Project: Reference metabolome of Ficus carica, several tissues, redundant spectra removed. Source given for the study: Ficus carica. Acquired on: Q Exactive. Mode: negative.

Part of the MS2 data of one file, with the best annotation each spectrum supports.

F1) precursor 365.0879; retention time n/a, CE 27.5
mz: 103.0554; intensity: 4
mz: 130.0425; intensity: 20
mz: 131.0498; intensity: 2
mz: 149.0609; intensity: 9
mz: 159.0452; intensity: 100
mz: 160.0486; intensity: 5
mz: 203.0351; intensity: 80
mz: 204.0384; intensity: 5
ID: Likely formula C17H18O9 ([M-H]-, ion C17H17O9-). (p = 1.00).
Candidates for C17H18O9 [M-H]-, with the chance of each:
- 0.19 Psoralenoside, O=C(O)C=Cc1cc2ccoc2cc1OC1OC(CO)C(O)C(O)C1O
- 0.81 something else
Fragment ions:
- m/z 130.0425 C9H6O-•
- m/z 149.0609 C9H9O2-
- m/z 159.0452 C10H7O2-
- m/z 203.0351 C11H7O4-

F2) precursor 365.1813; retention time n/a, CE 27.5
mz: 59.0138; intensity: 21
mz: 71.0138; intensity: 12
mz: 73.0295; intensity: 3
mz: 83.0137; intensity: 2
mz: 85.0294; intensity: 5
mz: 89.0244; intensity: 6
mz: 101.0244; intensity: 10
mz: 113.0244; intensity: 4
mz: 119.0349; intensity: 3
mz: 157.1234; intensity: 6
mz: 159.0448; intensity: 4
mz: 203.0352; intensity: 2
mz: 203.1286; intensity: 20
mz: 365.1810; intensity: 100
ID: Likely formula C16H30O9 ([M-H]-, ion C16H29O9-). (p = 0.98).
Fragment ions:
- m/z 59.0138 C2H3O2-
- m/z 71.0138 C3H3O2-
- m/z 73.0295 C3H5O2-
- m/z 83.0137 C4H3O2-
- m/z 85.0294 C4H5O2-
- m/z 89.0244 C3H5O3-
- m/z 101.0244 C4H5O3-
- m/z 113.0244 C5H5O3-
- m/z 119.0349 C4H7O4-
- m/z 157.1234 C9H17O2-
- m/z 159.0448 C10H7O2-
- m/z 203.1286 C10H19O4-
- m/z 365.1810 C16H29O9- precursor

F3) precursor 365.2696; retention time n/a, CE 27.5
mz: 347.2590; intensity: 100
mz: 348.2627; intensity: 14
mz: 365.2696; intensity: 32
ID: Likely formula C22H38O4 ([M-H]-, ion C22H37O4-). (p = 0.98).
Fragment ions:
- m/z 347.2590 C22H35O3-
- m/z 365.2696 C22H37O4- precursor

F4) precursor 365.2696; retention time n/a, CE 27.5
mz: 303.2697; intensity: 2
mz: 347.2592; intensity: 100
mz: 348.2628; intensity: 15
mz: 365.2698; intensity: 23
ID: Likely formula C22H38O4 ([M-H]-, ion C22H37O4-). (p = 0.98).
Fragment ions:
- m/z 347.2592 C22H35O3-
- m/z 365.2698 C22H37O4- precursor

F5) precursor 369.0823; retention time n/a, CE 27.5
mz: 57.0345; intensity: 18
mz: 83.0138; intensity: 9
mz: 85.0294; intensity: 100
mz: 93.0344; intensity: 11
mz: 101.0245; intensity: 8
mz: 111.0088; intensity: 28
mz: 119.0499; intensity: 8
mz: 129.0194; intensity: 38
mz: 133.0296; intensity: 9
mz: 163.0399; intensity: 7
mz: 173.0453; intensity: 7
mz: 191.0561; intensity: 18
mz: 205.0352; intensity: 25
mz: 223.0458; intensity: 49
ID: Likely formula C16H18O10 ([M-H]-, ion C16H17O10-). (p = 0.97).
Candidates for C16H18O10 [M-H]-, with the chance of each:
- 0.09 COC(C(O)C(=O)O)C(O)C(OC(=O)C=Cc1ccc(O)cc1)C(=O)O (in silico)
- 0.04 COC(C(OC(=O)C=Cc1ccc(O)cc1)C(=O)O)C(O)C(O)C(=O)O (in silico)
- 0.87 something else
Fragment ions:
- m/z 57.0345 C3H5O-
- m/z 83.0138 C4H3O2-
- m/z 85.0294 C4H5O2-
- m/z 93.0344 C6H5O-
- m/z 101.0245 C4H5O3-
- m/z 111.0088 C5H3O3-
- m/z 119.0499 C8H7O-
- m/z 129.0194 C5H5O4-
- m/z 133.0296 C8H5O2-
- m/z 163.0399 C9H7O3-
- m/z 173.0453 C7H9O5-
- m/z 191.0561 C7H11O6-
- m/z 205.0352 C7H9O7-
- m/z 223.0458 C7H11O8-

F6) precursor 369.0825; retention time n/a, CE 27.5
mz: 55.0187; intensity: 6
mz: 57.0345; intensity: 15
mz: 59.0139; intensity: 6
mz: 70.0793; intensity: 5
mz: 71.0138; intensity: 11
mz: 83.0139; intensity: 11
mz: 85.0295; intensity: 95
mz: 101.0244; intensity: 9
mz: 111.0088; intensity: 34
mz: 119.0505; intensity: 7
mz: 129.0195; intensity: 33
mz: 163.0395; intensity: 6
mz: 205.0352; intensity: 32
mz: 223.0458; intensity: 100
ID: Likely formula C16H18O10 ([M-H]-, ion C16H17O10-). (p = 1.00).
Candidates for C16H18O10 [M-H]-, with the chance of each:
- 0.09 COC(C(O)C(=O)O)C(O)C(OC(=O)C=Cc1ccc(O)cc1)C(=O)O (in silico)
- 0.04 COC(C(OC(=O)C=Cc1ccc(O)cc1)C(=O)O)C(O)C(O)C(=O)O (in silico)
- 0.87 something else
Fragment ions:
- m/z 55.0187 C3H3O-
- m/z 57.0345 C3H5O-
- m/z 59.0139 C2H3O2-
- m/z 71.0138 C3H3O2-
- m/z 83.0139 C4H3O2-
- m/z 85.0295 C4H5O2-
- m/z 101.0244 C4H5O3-
- m/z 111.0088 C5H3O3-
- m/z 119.0505 C8H7O-
- m/z 129.0195 C5H5O4-
- m/z 163.0395 C9H7O3-
- m/z 205.0352 C7H9O7-
- m/z 223.0458 C7H11O8-

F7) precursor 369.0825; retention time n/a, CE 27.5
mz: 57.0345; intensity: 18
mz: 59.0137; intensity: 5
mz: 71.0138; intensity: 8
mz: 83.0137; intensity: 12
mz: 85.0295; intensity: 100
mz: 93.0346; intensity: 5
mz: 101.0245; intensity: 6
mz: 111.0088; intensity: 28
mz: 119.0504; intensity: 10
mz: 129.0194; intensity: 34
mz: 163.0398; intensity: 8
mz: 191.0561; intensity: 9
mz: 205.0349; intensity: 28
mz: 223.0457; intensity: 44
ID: Likely formula C16H18O10 ([M-H]-, ion C16H17O10-). (p = 0.99).
Candidates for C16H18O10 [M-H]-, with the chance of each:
- 0.09 COC(C(O)C(=O)O)C(O)C(OC(=O)C=Cc1ccc(O)cc1)C(=O)O (in silico)
- 0.04 COC(C(OC(=O)C=Cc1ccc(O)cc1)C(=O)O)C(O)C(O)C(=O)O (in silico)
- 0.87 something else
Fragment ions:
- m/z 57.0345 C3H5O-
- m/z 59.0137 C2H3O2-
- m/z 71.0138 C3H3O2-
- m/z 83.0137 C4H3O2-
- m/z 85.0295 C4H5O2-
- m/z 93.0346 C6H5O-
- m/z 101.0245 C4H5O3-
- m/z 111.0088 C5H3O3-
- m/z 119.0504 C8H7O-
- m/z 129.0194 C5H5O4-
- m/z 163.0398 C9H7O3-
- m/z 191.0561 C7H11O6-
- m/z 205.0349 C7H9O7-
- m/z 223.0457 C7H11O8-

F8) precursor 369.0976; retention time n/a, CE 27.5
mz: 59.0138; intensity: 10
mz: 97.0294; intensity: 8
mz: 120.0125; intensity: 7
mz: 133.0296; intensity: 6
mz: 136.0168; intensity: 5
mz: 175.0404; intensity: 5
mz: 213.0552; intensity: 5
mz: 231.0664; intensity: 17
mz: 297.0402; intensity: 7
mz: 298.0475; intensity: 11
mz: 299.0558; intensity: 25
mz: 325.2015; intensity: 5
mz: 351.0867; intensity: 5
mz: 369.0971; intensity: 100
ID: Ion formula C20H17O7-; adduct and structure open. (p = 1.00).
Fragment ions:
- m/z 59.0138 C2H3O2-
- m/z 97.0294 C5H5O2-
- m/z 133.0296 C8H5O2-
- m/z 136.0168 C7H4O3-•
- m/z 175.0404 C10H7O3-
- m/z 213.0552 C13H9O3-
- m/z 231.0664 C13H11O4-
- m/z 297.0402 C16H9O6-
- m/z 299.0558 C16H11O6-
- m/z 369.0971 C20H17O7- precursor

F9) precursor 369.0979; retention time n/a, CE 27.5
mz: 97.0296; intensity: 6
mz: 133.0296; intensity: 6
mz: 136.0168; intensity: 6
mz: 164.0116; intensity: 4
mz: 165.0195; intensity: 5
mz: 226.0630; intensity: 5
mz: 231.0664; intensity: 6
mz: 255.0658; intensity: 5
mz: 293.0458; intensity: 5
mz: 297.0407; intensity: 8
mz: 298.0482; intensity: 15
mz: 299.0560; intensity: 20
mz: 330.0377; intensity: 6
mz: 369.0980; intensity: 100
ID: Ion formula C20H17O7-; adduct and structure open. (p = 1.00).
Fragment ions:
- m/z 97.0296 C5H5O2-
- m/z 133.0296 C8H5O2-
- m/z 136.0168 C7H4O3-•
- m/z 165.0195 C8H5O4-
- m/z 226.0630 C14H10O3-•
- m/z 231.0664 C13H11O4-
- m/z 255.0658 C15H11O4-
- m/z 293.0458 C17H9O5-
- m/z 297.0407 C16H9O6-
- m/z 298.0482 C16H10O6-•
- m/z 299.0560 C16H11O6-
- m/z 369.0980 C20H17O7- precursor

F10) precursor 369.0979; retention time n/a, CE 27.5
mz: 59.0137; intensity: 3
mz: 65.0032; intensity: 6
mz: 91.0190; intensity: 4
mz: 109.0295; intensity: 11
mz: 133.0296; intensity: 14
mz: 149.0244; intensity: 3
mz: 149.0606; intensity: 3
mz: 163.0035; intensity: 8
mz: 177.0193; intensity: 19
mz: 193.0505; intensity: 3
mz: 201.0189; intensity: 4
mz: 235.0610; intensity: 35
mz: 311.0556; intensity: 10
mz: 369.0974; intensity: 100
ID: Ion formula C20H17O7-; adduct and structure open. (p = 1.00).
Fragment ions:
- m/z 59.0137 C2H3O2-
- m/z 65.0032 C4HO-
- m/z 109.0295 C6H5O2-
- m/z 133.0296 C8H5O2-
- m/z 149.0244 C8H5O3-
- m/z 149.0606 C9H9O2-
- m/z 177.0193 C9H5O4-
- m/z 193.0505 C10H9O4-
- m/z 235.0610 C12H11O5-
- m/z 369.0974 C20H17O7- precursor

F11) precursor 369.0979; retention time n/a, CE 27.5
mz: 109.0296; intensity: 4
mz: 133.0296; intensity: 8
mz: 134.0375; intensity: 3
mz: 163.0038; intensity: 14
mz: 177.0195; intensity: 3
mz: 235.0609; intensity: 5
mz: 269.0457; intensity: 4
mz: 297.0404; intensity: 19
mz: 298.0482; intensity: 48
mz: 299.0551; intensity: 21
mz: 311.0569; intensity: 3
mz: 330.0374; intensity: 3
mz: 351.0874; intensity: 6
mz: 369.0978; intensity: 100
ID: Ion formula C20H17O7-; adduct and structure open. (p = 1.00).
Fragment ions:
- m/z 109.0296 C6H5O2-
- m/z 133.0296 C8H5O2-
- m/z 177.0195 C9H5O4-
- m/z 235.0609 C12H11O5-
- m/z 269.0457 C15H9O5-
- m/z 297.0404 C16H9O6-
- m/z 298.0482 C16H10O6-•
- m/z 311.0569 C17H11O6-
- m/z 351.0874 C20H15O6-
- m/z 369.0978 C20H17O7- precursor

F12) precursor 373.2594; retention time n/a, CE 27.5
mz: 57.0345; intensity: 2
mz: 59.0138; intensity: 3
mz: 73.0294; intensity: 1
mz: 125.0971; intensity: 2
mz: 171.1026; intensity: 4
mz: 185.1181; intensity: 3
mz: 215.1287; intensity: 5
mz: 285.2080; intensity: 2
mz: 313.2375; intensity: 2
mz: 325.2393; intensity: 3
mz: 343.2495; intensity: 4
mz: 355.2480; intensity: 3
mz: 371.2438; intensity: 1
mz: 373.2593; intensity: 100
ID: Ion formula C20H37O6-; adduct and structure open. (p = 1.00).
Fragment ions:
- m/z 57.0345 C3H5O-
- m/z 59.0138 C2H3O2-
- m/z 73.0294 C3H5O2-
- m/z 125.0971 C8H13O-
- m/z 171.1026 C9H15O3-
- m/z 185.1181 C10H17O3-
- m/z 215.1287 C11H19O4-
- m/z 285.2080 C16H29O4-
- m/z 325.2393 C19H33O4-
- m/z 343.2495 C19H35O5-
- m/z 373.2593 C20H37O6- precursor

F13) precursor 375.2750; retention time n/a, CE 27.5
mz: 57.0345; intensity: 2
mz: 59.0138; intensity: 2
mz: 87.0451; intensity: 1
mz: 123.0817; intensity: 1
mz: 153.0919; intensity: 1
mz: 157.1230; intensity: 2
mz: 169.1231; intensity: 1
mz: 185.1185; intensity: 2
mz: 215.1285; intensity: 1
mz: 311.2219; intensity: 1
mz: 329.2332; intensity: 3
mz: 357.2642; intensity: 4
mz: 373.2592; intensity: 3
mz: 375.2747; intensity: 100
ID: Likely formula C20H40O6 ([M-H]-, ion C20H39O6-). (p = 0.99).
Fragment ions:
- m/z 57.0345 C3H5O-
- m/z 59.0138 C2H3O2-
- m/z 87.0451 C4H7O2-
- m/z 123.0817 C8H11O-
- m/z 153.0919 C9H13O2-
- m/z 157.1230 C9H17O2-
- m/z 169.1231 C10H17O2-
- m/z 185.1185 C10H17O3-
- m/z 215.1285 C11H19O4-
- m/z 329.2332 C18H33O5-
- m/z 357.2642 C20H37O5-
- m/z 375.2747 C20H39O6- precursor

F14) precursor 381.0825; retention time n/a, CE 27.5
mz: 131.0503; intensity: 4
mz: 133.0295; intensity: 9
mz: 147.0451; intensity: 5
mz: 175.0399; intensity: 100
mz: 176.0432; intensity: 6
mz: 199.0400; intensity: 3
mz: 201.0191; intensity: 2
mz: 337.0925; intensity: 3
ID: Likely formula C17H18O10 ([M-H]-, ion C17H17O10-). (p = 0.99).
Candidates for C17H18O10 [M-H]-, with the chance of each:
- 0.39 O=C(O)Cc1cc(=O)oc2cc(OC3OC(CO)C(O)C(O)C3O)ccc12
- 0.03 Cc1cc(=O)c2c(C(=O)O)cc(OC3OC(CO)C(O)C(O)C3O)cc2o1
- 0.58 something else
Fragment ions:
- m/z 133.0295 C8H5O2-
- m/z 147.0451 C9H7O2-
- m/z 175.0399 C10H7O3-

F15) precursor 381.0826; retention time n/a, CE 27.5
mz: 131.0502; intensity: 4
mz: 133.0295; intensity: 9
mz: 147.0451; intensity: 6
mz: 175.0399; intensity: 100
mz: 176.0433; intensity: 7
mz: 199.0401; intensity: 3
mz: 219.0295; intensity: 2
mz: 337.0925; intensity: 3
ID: Likely formula C17H18O10 ([M-H]-, ion C17H17O10-). (p = 0.99).
Candidates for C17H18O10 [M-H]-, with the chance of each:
- 0.39 O=C(O)Cc1cc(=O)oc2cc(OC3OC(CO)C(O)C(O)C3O)ccc12
- 0.03 Cc1cc(=O)c2c(C(=O)O)cc(OC3OC(CO)C(O)C(O)C3O)cc2o1
- 0.58 something else
Fragment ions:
- m/z 133.0295 C8H5O2-
- m/z 147.0451 C9H7O2-
- m/z 175.0399 C10H7O3-

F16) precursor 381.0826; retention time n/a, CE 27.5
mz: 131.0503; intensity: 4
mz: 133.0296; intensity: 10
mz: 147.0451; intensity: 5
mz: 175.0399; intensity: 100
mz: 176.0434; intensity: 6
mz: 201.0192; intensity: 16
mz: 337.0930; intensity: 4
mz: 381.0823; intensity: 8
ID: Likely formula C17H18O10 ([M-H]-, ion C17H17O10-). (p = 0.99).
Candidates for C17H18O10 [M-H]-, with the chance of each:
- 0.39 O=C(O)Cc1cc(=O)oc2cc(OC3OC(CO)C(O)C(O)C3O)ccc12
- 0.03 Cc1cc(=O)c2c(C(=O)O)cc(OC3OC(CO)C(O)C(O)C3O)cc2o1
- 0.58 something else
Fragment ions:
- m/z 131.0503 C9H7O-
- m/z 133.0296 C8H5O2-
- m/z 147.0451 C9H7O2-
- m/z 175.0399 C10H7O3-
- m/z 381.0823 C17H17O10- precursor

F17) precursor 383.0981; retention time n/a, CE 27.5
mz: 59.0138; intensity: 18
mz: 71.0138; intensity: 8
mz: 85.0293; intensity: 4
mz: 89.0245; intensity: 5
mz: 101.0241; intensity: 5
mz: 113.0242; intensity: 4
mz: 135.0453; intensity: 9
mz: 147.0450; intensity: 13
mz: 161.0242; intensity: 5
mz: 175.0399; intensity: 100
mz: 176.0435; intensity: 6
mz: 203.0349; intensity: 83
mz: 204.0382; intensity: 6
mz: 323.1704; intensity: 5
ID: Likely formula C17H20O10 ([M-H]-, ion C17H19O10-). (p = 0.98).
Fragment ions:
- m/z 59.0138 C2H3O2-
- m/z 71.0138 C3H3O2-
- m/z 89.0245 C3H5O3-
- m/z 101.0241 C4H5O3-
- m/z 135.0453 C8H7O2-
- m/z 147.0450 C9H7O2-
- m/z 161.0242 C9H5O3-
- m/z 175.0399 C10H7O3-
- m/z 203.0349 C11H7O4-

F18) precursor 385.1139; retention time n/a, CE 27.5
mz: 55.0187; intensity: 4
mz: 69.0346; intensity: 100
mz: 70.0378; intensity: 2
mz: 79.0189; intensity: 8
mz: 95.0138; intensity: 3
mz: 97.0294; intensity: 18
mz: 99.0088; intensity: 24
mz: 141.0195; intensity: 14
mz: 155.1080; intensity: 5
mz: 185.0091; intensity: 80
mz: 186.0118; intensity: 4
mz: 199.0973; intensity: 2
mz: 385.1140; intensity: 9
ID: Likely formula C17H22O10 ([M-H]-, ion C17H21O10-). (p = 0.98).
Fragment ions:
- m/z 69.0346 C4H5O-
- m/z 79.0189 C5H3O-
- m/z 97.0294 C5H5O2-
- m/z 99.0088 C4H3O3-
- m/z 141.0195 C6H5O4-
- m/z 155.1080 C9H15O2-
- m/z 185.0091 C7H5O6-
- m/z 385.1140 C17H21O10- precursor

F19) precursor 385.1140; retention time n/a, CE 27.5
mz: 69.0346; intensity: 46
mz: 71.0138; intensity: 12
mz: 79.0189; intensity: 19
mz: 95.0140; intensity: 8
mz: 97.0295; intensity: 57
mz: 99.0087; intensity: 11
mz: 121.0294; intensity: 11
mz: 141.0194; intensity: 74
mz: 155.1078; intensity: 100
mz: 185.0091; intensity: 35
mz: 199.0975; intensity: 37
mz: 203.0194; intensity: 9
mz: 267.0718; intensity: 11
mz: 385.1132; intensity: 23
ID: Ion formula C17H21O10-; adduct and structure open. (p = 1.00).
Fragment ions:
- m/z 69.0346 C4H5O-
- m/z 71.0138 C3H3O2-
- m/z 79.0189 C5H3O-
- m/z 95.0140 C5H3O2-
- m/z 97.0295 C5H5O2-
- m/z 99.0087 C4H3O3-
- m/z 121.0294 C7H5O2-
- m/z 141.0194 C6H5O4-
- m/z 155.1078 C9H15O2-
- m/z 185.0091 C7H5O6-
- m/z 199.0975 C10H15O4-
- m/z 203.0194 C7H7O7-
- m/z 267.0718 C9H15O9-
- m/z 385.1132 C17H21O10- precursor

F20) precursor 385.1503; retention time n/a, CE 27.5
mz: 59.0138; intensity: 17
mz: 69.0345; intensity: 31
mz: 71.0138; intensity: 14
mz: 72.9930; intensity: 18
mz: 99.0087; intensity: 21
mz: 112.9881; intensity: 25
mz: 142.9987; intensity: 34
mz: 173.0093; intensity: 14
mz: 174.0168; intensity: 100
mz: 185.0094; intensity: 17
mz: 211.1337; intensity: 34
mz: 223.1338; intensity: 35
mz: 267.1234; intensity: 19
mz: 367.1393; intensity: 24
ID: Likely formula C18H26O9 ([M-H]-, ion C18H25O9-). (p = 0.95).
Fragment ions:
- m/z 59.0138 C2H3O2-
- m/z 69.0345 C4H5O-
- m/z 71.0138 C3H3O2-
- m/z 72.9930 C2HO3-
- m/z 99.0087 C4H3O3-
- m/z 112.9881 C4HO4-
- m/z 142.9987 C5H3O5-
- m/z 173.0093 C6H5O6-
- m/z 174.0168 C6H6O6-•
- m/z 185.0094 C7H5O6-
- m/z 211.1337 C12H19O3-
- m/z 223.1338 C13H19O3-
- m/z 267.1234 C14H19O5-

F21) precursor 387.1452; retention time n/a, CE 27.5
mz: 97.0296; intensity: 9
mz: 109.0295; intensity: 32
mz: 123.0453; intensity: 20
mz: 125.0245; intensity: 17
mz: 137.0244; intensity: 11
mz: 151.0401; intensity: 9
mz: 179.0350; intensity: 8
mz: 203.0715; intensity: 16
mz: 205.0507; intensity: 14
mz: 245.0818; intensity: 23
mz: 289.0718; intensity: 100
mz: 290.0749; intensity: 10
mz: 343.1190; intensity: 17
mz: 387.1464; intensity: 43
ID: Likely formula C21H24O7 ([M-H]-, ion C21H23O7-). Class: Flavonoids. (p = 0.99).
Fragment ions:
- m/z 97.0296 C5H5O2-
- m/z 109.0295 C6H5O2-
- m/z 123.0453 C7H7O2-
- m/z 125.0245 C6H5O3-
- m/z 137.0244 C7H5O3-
- m/z 151.0401 C8H7O3-
- m/z 179.0350 C9H7O4-
- m/z 203.0715 C12H11O3-
- m/z 205.0507 C11H9O4-
- m/z 245.0818 C14H13O4-
- m/z 289.0718 C15H13O6-
- m/z 343.1190 C19H19O6-
- m/z 387.1464 C21H23O7- precursor

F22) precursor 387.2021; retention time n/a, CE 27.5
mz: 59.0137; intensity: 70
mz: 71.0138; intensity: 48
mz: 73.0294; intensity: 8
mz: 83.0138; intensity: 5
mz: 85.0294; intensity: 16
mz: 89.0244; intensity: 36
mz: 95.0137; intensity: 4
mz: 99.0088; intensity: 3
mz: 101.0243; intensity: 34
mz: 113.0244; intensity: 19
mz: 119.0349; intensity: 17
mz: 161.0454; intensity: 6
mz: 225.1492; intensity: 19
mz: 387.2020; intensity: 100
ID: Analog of 2-(6-hydroxy-2,6-dimethylocta-2,7-dienoxy)-6-(hydroxymethyl)oxane-3,4,5-triol (C=CC(C)(O)CCC=C(C)COC1OC(CO)C(O)C(O)C1O); mass difference +56.0262, +C3H4O. 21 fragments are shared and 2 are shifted. That gives C19H32O8 ([M-H]-).
Fragment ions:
- m/z 59.0137 C2H3O2-
- m/z 71.0138 C3H3O2-
- m/z 73.0294 C3H5O2-
- m/z 83.0138 C4H3O2-
- m/z 85.0294 C4H5O2-
- m/z 89.0244 C3H5O3-
- m/z 95.0137 C5H3O2-
- m/z 99.0088 C4H3O3-
- m/z 101.0243 C4H5O3-
- m/z 113.0244 C5H5O3-
- m/z 119.0349 C4H7O4-
- m/z 161.0454 C6H9O5-
- m/z 225.1492 C13H21O3-
- m/z 387.2020 C19H31O8- precursor

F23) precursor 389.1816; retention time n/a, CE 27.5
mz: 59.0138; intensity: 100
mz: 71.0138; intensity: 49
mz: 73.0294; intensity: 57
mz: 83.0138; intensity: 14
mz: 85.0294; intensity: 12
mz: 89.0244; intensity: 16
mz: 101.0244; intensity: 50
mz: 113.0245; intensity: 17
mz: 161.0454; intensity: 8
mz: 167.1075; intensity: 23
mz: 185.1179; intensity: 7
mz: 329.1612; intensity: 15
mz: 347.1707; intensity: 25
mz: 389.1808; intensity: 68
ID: Ion formula C18H29O9-; adduct and structure open. (p = 1.00).
Fragment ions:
- m/z 59.0138 C2H3O2-
- m/z 71.0138 C3H3O2-
- m/z 73.0294 C3H5O2-
- m/z 83.0138 C4H3O2-
- m/z 85.0294 C4H5O2-
- m/z 89.0244 C3H5O3-
- m/z 101.0244 C4H5O3-
- m/z 113.0245 C5H5O3-
- m/z 161.0454 C6H9O5-
- m/z 167.1075 C10H15O2-
- m/z 185.1179 C10H17O3-
- m/z 329.1612 C16H25O7-
- m/z 347.1707 C16H27O8-
- m/z 389.1808 C18H29O9- precursor

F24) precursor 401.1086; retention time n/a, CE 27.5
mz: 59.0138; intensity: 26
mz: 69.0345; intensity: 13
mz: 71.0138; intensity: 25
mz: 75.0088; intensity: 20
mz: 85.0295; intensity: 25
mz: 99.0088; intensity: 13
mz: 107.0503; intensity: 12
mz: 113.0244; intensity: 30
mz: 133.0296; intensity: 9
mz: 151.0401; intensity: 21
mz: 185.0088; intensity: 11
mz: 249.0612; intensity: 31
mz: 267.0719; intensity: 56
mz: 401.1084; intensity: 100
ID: Ion formula C17H21O11-; adduct and structure open. (p = 1.00).
Fragment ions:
- m/z 59.0138 C2H3O2-
- m/z 69.0345 C4H5O-
- m/z 71.0138 C3H3O2-
- m/z 75.0088 C2H3O3-
- m/z 85.0295 C4H5O2-
- m/z 99.0088 C4H3O3-
- m/z 107.0503 C7H7O-
- m/z 113.0244 C5H5O3-
- m/z 133.0296 C8H5O2-
- m/z 151.0401 C8H7O3-
- m/z 185.0088 C7H5O6-
- m/z 249.0612 C9H13O8-
- m/z 267.0719 C9H15O9-
- m/z 401.1084 C17H21O11- precursor

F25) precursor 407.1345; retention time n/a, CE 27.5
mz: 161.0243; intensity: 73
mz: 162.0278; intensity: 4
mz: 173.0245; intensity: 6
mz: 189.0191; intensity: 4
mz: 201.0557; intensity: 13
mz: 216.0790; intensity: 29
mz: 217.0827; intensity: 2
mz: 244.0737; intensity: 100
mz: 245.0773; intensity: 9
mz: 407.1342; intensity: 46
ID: Likely formula C20H24O9 ([M-H]-, ion C20H23O9-). (p = 0.98).
Fragment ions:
- m/z 161.0243 C9H5O3-
- m/z 201.0557 C12H9O3-
- m/z 216.0790 C13H12O3-•
- m/z 244.0737 C14H12O4-•
- m/z 407.1342 C20H23O9- precursor

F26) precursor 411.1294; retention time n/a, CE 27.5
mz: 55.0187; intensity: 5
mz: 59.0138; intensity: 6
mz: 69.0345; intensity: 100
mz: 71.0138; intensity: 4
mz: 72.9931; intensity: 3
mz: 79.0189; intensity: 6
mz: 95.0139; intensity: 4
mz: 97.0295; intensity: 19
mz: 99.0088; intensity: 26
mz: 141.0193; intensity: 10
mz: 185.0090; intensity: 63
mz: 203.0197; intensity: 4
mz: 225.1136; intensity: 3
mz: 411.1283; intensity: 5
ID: Likely formula C19H24O10 ([M-H]-, ion C19H23O10-). (p = 0.98).
Fragment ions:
- m/z 55.0187 C3H3O-
- m/z 59.0138 C2H3O2-
- m/z 69.0345 C4H5O-
- m/z 79.0189 C5H3O-
- m/z 95.0139 C5H3O2-
- m/z 97.0295 C5H5O2-
- m/z 99.0088 C4H3O3-
- m/z 141.0193 C6H5O4-
- m/z 185.0090 C7H5O6-
- m/z 203.0197 C7H7O7-
- m/z 411.1283 C19H23O10- precursor

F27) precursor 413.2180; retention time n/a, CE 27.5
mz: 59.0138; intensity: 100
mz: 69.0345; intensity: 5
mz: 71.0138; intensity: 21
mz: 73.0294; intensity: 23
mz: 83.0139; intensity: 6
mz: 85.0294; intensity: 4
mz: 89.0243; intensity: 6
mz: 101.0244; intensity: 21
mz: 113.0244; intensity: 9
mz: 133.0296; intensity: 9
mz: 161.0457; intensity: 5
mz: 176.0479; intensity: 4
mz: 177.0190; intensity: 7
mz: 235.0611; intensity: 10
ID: Ion formula C21H33O8-; adduct and structure open. (p = 1.00).
Fragment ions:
- m/z 59.0138 C2H3O2-
- m/z 69.0345 C4H5O-
- m/z 71.0138 C3H3O2-
- m/z 73.0294 C3H5O2-
- m/z 83.0139 C4H3O2-
- m/z 89.0243 C3H5O3-
- m/z 101.0244 C4H5O3-
- m/z 113.0244 C5H5O3-
- m/z 133.0296 C8H5O2-
- m/z 161.0457 C6H9O5-
- m/z 177.0190 C9H5O4-

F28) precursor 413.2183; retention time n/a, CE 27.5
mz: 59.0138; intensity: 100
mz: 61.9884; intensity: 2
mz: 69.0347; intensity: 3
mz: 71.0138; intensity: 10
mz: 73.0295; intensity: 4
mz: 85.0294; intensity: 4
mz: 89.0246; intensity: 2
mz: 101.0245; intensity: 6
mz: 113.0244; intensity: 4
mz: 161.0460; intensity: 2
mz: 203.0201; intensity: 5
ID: Ion formula C21H33O8-; adduct and structure open. (p = 1.00).
Fragment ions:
- m/z 59.0138 C2H3O2-
- m/z 71.0138 C3H3O2-
- m/z 101.0245 C4H5O3-
- m/z 113.0244 C5H5O3-
- m/z 203.0201 C7H7O7-

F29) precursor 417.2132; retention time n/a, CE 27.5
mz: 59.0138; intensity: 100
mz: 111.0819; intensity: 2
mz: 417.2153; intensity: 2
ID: Ion formula probably C20H33O9-. (p = 0.66).
Fragment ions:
- m/z 59.0138 C2H3O2-
- m/z 417.2153 C20H33O9- precursor

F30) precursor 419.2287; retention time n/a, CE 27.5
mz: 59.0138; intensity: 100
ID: Ion formula C20H35O9-; adduct and structure open. (p = 0.92).
Fragment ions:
- m/z 59.0138 C2H3O2-

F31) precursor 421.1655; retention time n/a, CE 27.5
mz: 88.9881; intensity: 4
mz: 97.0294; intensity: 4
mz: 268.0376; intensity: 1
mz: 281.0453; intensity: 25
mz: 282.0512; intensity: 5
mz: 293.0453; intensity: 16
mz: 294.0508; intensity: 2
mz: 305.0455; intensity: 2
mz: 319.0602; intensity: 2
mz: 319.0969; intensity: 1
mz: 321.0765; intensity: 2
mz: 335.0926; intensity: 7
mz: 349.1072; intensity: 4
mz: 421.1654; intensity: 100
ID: Likely formula C25H26O6 ([M-H]-, ion C25H25O6-). (p = 0.98).
Fragment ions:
- m/z 88.9881 C2HO4-
- m/z 97.0294 C5H5O2-
- m/z 281.0453 C16H9O5-
- m/z 293.0453 C17H9O5-
- m/z 321.0765 C19H13O5-
- m/z 335.0926 C20H15O5-
- m/z 421.1654 C25H25O6- precursor

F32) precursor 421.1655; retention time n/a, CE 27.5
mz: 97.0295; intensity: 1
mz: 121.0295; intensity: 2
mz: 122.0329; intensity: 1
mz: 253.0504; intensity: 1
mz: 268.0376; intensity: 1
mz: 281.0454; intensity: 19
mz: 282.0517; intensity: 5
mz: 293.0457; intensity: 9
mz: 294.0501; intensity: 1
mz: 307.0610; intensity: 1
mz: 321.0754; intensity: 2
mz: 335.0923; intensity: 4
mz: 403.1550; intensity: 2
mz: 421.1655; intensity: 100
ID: Likely formula C25H26O6 ([M-H]-, ion C25H25O6-). (p = 0.99).
Fragment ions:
- m/z 97.0295 C5H5O2-
- m/z 121.0295 C7H5O2-
- m/z 253.0504 C15H9O4-
- m/z 281.0454 C16H9O5-
- m/z 293.0457 C17H9O5-
- m/z 307.0610 C18H11O5-
- m/z 335.0923 C20H15O5-
- m/z 403.1550 C25H23O5-
- m/z 421.1655 C25H25O6- precursor

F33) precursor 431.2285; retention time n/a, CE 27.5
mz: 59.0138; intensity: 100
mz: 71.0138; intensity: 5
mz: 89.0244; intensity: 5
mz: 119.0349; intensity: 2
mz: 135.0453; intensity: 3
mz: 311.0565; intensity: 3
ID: Ion formula C21H35O9-; adduct and structure open. (p = 1.00).
Fragment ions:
- m/z 59.0138 C2H3O2-
- m/z 71.0138 C3H3O2-
- m/z 89.0244 C3H5O3-
